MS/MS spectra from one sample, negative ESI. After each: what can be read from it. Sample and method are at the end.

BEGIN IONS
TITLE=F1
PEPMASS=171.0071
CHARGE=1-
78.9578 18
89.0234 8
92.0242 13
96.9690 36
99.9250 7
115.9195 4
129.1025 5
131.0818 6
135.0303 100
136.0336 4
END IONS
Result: Composition C5H4ClN4O-; not identified further. Another ion of the same compound would help confirm this. It comes off at 0.8 min. CE 40.
Peak formulas, by exact mass: 92.0242 = C4H2N3- | 135.0303 = C5H3N4O-

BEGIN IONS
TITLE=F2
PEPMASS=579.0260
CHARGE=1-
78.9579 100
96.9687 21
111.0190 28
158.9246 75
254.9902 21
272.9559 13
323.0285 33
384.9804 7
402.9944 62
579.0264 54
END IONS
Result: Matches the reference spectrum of Uridine 5'-diphosphoglucuronic acid. Formula C15H22N2O18P2, ion [M-H]-, structure O=C(O)C1OC(OP(=O)(O)OP(=O)(O)OCC2OC(n3ccc(O)nc3=O)C(O)C2O)C(O)C(O)C1O. Regioisomers cannot be ruled out by MS2. It comes off at 0.8 min. CE 40.
Peak formulas, by exact mass: 78.9579 = O3P- | 96.9687 = H2O4P- | 111.0190 = C4H3N2O2- | 254.9902 = C6H8O9P- | 323.0285 = C7H17O10P2- | 579.0264 = C15H21N2O18P2- precursor

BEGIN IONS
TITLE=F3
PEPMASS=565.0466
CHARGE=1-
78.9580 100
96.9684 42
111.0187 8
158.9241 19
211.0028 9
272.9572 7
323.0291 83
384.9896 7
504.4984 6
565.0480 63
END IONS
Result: Uridine diphosphate glucose, C15H24N2O17P2, [M-H]-, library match (level 2). SMILES O=c1ccn(C2OC(COP(=O)(O)OP(=O)(O)OC3OC(CO)C(O)C(O)C3O)C(O)C2O)c(=O)[nH]1 Stereochemistry is not determined. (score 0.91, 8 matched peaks). It comes off at 0.8 min. CE 40.
Peak formulas, by exact mass: 78.9580 = O3P- | 96.9684 = H2O4P- | 111.0187 = C4H3N2O2- | 323.0291 = C7H17O10P2- | 384.9896 = C9H10N2O13P- | 565.0480 = C15H23N2O17P2- precursor

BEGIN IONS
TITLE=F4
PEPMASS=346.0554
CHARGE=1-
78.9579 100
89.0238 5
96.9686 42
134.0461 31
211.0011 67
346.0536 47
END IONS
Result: Composition C10H13N5O7P-; not identified further. It comes off at 0.8 min. CE 40.
Peak formulas, by exact mass: 78.9579 = O3P- | 89.0238 = C3H5O3- | 96.9686 = H2O4P- | 134.0461 = C5H4N5- | 211.0011 = C6H4N4O3P- | 346.0536 = C10H13N5O7P- precursor

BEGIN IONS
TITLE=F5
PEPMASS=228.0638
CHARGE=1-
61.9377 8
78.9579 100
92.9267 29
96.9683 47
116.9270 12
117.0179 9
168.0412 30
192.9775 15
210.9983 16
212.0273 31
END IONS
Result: Composition C6H15NO6P-; not identified further. Class: Organic phosphoric acids and derivatives. It comes off at 0.8 min. CE 40.
Peak formulas, by exact mass: 78.9579 = O3P- | 96.9683 = H2O4P- | 168.0412 = C4H11NO4P-

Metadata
Species: Homo sapiens
Mass spectrometer: Thermo Q Exactive HF-X Orbitrap
Strain: SNU-668 Erastin-resistant
Method: negative ion mode
Genotype: ESRP1 knockdown (shRNA)
Material: gastric cancer cells
This injection: sample source: siESRP1_1; treatment: Knockout
Data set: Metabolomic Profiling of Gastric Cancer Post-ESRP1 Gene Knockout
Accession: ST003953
